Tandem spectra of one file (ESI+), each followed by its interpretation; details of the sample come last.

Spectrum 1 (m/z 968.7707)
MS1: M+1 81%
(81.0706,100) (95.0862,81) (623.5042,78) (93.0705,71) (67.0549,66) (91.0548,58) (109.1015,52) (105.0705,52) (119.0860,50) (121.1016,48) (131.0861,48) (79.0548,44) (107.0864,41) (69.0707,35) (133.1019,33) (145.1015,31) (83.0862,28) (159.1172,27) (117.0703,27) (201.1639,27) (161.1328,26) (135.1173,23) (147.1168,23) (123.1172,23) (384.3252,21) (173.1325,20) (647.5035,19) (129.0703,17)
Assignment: Ion formula probably C63H102NO6+. tR 13.7 min.
Peak formulas, by exact mass: m/z 67.0549 C5H7+; m/z 69.0707 C5H9+; m/z 79.0548 C6H7+; m/z 81.0706 C6H9+; m/z 83.0862 C6H11+; m/z 91.0548 C7H7+; m/z 93.0705 C7H9+; m/z 95.0862 C7H11+; m/z 105.0705 C8H9+; m/z 107.0864 C8H11+; m/z 109.1015 C8H13+; m/z 117.0703 C9H9+; m/z 119.0860 C9H11+; m/z 121.1016 C9H13+; m/z 123.1172 C9H15+; m/z 129.0703 C10H9+; m/z 131.0861 C10H11+; m/z 133.1019 C10H13+; m/z 135.1173 C10H15+; m/z 145.1015 C11H13+; m/z 147.1168 C11H15+; m/z 159.1172 C12H15+; m/z 161.1328 C12H17+; m/z 173.1325 C13H17+; m/z 201.1639 C15H21+; m/z 623.5042 C41H67O4+; m/z 647.5035 C43H67O4+

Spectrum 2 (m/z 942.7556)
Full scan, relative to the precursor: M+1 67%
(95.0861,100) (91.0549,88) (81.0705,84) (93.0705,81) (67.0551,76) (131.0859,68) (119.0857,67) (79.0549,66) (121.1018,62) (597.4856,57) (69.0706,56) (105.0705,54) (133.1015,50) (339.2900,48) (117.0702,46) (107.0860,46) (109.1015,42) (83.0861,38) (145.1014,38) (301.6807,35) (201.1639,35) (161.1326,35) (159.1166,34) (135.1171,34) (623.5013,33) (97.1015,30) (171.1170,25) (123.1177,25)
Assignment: C61H100NO6+; most likely C61H96O6 as [M+NH4]+. No structure assigned. tR 13.7 min.
Peak formulas, by exact mass: m/z 67.0551 C5H7+; m/z 69.0706 C5H9+; m/z 79.0549 C6H7+; m/z 81.0705 C6H9+; m/z 83.0861 C6H11+; m/z 91.0549 C7H7+; m/z 93.0705 C7H9+; m/z 95.0861 C7H11+; m/z 97.1015 C7H13+; m/z 105.0705 C8H9+; m/z 107.0860 C8H11+; m/z 109.1015 C8H13+; m/z 117.0702 C9H9+; m/z 119.0857 C9H11+; m/z 121.1018 C9H13+; m/z 123.1177 C9H15+; m/z 131.0859 C10H11+; m/z 133.1015 C10H13+; m/z 135.1171 C10H15+; m/z 145.1014 C11H13+; m/z 159.1166 C12H15+; m/z 161.1326 C12H17+; m/z 171.1170 C13H15+; m/z 201.1639 C15H21+; m/z 339.2900 C21H39O3+

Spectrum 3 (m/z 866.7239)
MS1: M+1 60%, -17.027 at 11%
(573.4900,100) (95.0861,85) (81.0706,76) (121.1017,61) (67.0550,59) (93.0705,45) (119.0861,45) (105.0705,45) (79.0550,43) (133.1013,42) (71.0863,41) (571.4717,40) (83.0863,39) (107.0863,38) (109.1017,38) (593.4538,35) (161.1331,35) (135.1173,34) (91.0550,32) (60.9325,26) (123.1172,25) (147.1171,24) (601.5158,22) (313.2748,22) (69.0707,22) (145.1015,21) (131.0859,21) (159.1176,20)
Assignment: Ion formula probably C55H96NO6+. tR 13.7 min.
Peak formulas, by exact mass: m/z 67.0550 C5H7+; m/z 69.0707 C5H9+; m/z 71.0863 C5H11+; m/z 79.0550 C6H7+; m/z 81.0706 C6H9+; m/z 83.0863 C6H11+; m/z 91.0550 C7H7+; m/z 93.0705 C7H9+; m/z 95.0861 C7H11+; m/z 105.0705 C8H9+; m/z 107.0863 C8H11+; m/z 109.1017 C8H13+; m/z 119.0861 C9H11+; m/z 121.1017 C9H13+; m/z 123.1172 C9H15+; m/z 131.0859 C10H11+; m/z 133.1013 C10H13+; m/z 135.1173 C10H15+; m/z 145.1015 C11H13+; m/z 147.1171 C11H15+; m/z 159.1176 C12H15+; m/z 161.1331 C12H17+; m/z 313.2748 C19H37O3+; m/z 571.4717 C37H63O4+; m/z 573.4900 C37H65O4+

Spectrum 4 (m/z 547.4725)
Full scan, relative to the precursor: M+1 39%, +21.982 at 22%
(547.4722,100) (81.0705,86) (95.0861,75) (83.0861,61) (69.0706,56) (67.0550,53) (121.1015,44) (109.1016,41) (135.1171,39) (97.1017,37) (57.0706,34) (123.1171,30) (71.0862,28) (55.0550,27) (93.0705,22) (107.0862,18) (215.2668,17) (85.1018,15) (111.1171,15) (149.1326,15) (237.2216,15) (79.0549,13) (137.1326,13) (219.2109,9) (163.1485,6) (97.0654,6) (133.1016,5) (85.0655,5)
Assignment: Composition C35H63O4+; not identified further. Class: Glycerolipids. tR 13.8 min.
Peak formulas, by exact mass: m/z 55.0550 C4H7+; m/z 57.0706 C4H9+; m/z 67.0550 C5H7+; m/z 69.0706 C5H9+; m/z 71.0862 C5H11+; m/z 79.0549 C6H7+; m/z 81.0705 C6H9+; m/z 83.0861 C6H11+; m/z 85.0655 C5H9O+; m/z 85.1018 C6H13+; m/z 93.0705 C7H9+; m/z 95.0861 C7H11+; m/z 97.0654 C6H9O+; m/z 97.1017 C7H13+; m/z 107.0862 C8H11+; m/z 109.1016 C8H13+; m/z 111.1171 C8H15+; m/z 121.1015 C9H13+; m/z 123.1171 C9H15+; m/z 133.1016 C10H13+; m/z 135.1171 C10H15+; m/z 137.1326 C10H17+; m/z 149.1326 C11H17+; m/z 163.1485 C12H19+; m/z 219.2109 C16H27+; m/z 237.2216 C16H29O+; m/z 547.4722 C35H63O4+ (precursor)

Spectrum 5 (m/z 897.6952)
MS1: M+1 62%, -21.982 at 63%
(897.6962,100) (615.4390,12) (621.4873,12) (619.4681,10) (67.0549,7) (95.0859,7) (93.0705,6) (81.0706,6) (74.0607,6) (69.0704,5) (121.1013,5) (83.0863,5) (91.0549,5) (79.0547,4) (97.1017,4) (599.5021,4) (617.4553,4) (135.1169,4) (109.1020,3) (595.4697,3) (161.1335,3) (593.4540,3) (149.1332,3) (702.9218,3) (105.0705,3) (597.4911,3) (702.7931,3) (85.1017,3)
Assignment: Ion formula probably C57H94NaO6+. tR 13.7 min.
Peak formulas, by exact mass: m/z 67.0549 C5H7+; m/z 69.0704 C5H9+; m/z 79.0547 C6H7+; m/z 81.0706 C6H9+; m/z 83.0863 C6H11+; m/z 85.1017 C6H13+; m/z 91.0549 C7H7+; m/z 93.0705 C7H9+; m/z 95.0859 C7H11+; m/z 97.1017 C7H13+; m/z 105.0705 C8H9+; m/z 109.1020 C8H13+; m/z 121.1013 C9H13+; m/z 135.1169 C10H15+; m/z 149.1332 C11H17+; m/z 161.1335 C12H17+; m/z 593.4540 C37H62NaO4+; m/z 595.4697 C37H64NaO4+; m/z 599.5021 C37H68NaO4+; m/z 615.4390 C39H60NaO4+; m/z 617.4553 C39H62NaO4+; m/z 897.6962 C57H94NaO6+ (precursor)

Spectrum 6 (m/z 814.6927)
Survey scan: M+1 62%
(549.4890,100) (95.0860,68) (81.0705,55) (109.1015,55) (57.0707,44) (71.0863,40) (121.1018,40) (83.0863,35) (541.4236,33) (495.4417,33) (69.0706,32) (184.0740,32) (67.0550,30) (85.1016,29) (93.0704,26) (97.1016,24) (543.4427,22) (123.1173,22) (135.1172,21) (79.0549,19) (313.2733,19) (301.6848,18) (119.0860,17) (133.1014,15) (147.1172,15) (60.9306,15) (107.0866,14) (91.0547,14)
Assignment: triacylglycerol; TG 48:5; C51H88O6; [M+NH4]+. tR 13.7 min.
Peak formulas, by exact mass: m/z 57.0707 C4H9+; m/z 67.0550 C5H7+; m/z 69.0706 C5H9+; m/z 71.0863 C5H11+; m/z 79.0549 C6H7+; m/z 81.0705 C6H9+; m/z 83.0863 C6H11+; m/z 85.1016 C6H13+; m/z 91.0547 C7H7+; m/z 93.0704 C7H9+; m/z 95.0860 C7H11+; m/z 97.1016 C7H13+; m/z 107.0866 C8H11+; m/z 109.1015 C8H13+; m/z 119.0860 C9H11+; m/z 121.1018 C9H13+; m/z 123.1173 C9H15+; m/z 133.1014 C10H13+; m/z 135.1172 C10H15+; m/z 147.1172 C11H15+; m/z 495.4417 C31H59O4+; m/z 543.4427 C35H59O4+; m/z 549.4890 C35H65O4+

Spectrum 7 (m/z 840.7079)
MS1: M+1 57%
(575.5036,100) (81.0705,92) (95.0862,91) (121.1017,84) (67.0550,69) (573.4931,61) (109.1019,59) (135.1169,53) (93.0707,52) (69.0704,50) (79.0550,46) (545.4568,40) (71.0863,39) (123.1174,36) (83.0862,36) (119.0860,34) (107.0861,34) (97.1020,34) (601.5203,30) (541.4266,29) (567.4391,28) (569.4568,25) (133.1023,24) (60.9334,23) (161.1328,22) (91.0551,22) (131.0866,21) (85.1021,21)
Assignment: [M+NH4]+ of TG 50:6, C53H90O6 (rule-based lipid annotation). tR 13.7 min.
Peak formulas, by exact mass: m/z 67.0550 C5H7+; m/z 69.0704 C5H9+; m/z 71.0863 C5H11+; m/z 79.0550 C6H7+; m/z 81.0705 C6H9+; m/z 83.0862 C6H11+; m/z 85.1021 C6H13+; m/z 91.0551 C7H7+; m/z 93.0707 C7H9+; m/z 95.0862 C7H11+; m/z 97.1020 C7H13+; m/z 107.0861 C8H11+; m/z 109.1019 C8H13+; m/z 119.0860 C9H11+; m/z 121.1017 C9H13+; m/z 123.1174 C9H15+; m/z 131.0866 C10H11+; m/z 133.1023 C10H13+; m/z 135.1169 C10H15+; m/z 161.1328 C12H17+; m/z 541.4266 C35H57O4+; m/z 545.4568 C35H61O4+; m/z 569.4568 C37H61O4+; m/z 573.4931 C37H65O4+; m/z 575.5036 C37H67O4+; m/z 601.5203 C39H69O4+

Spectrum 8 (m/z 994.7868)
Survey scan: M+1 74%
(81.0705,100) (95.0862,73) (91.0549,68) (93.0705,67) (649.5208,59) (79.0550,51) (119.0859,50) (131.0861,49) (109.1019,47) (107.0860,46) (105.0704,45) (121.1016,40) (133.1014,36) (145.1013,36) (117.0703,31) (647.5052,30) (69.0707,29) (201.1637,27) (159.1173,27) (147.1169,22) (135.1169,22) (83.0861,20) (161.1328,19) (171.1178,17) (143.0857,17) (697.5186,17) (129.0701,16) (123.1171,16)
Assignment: [M+NH4]+ of TG 62:13, C65H100O6 (rule-based lipid annotation). tR 13.7 min.
Peak formulas, by exact mass: m/z 69.0707 C5H9+; m/z 79.0550 C6H7+; m/z 81.0705 C6H9+; m/z 83.0861 C6H11+; m/z 91.0549 C7H7+; m/z 93.0705 C7H9+; m/z 95.0862 C7H11+; m/z 105.0704 C8H9+; m/z 107.0860 C8H11+; m/z 109.1019 C8H13+; m/z 117.0703 C9H9+; m/z 119.0859 C9H11+; m/z 121.1016 C9H13+; m/z 123.1171 C9H15+; m/z 129.0701 C10H9+; m/z 131.0861 C10H11+; m/z 133.1014 C10H13+; m/z 135.1169 C10H15+; m/z 143.0857 C11H11+; m/z 145.1013 C11H13+; m/z 147.1169 C11H15+; m/z 159.1173 C12H15+; m/z 161.1328 C12H17+; m/z 171.1178 C13H15+; m/z 201.1637 C15H21+; m/z 647.5052 C43H67O4+; m/z 649.5208 C43H69O4+; m/z 697.5186 C47H69O4+

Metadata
Sample origin: Danio rerio
MS platform: Thermo Q Exactive HF-X Orbitrap
Run details: genotype: tango2 mutant; time: 4 weeks; material: muscle; method: reversed phase C18, positive/negative switching, lipidomics; chromatography: Reversed phase; ACQUITY UPLC BEH C18 (100 x 2.1mm,1.7um)
Study: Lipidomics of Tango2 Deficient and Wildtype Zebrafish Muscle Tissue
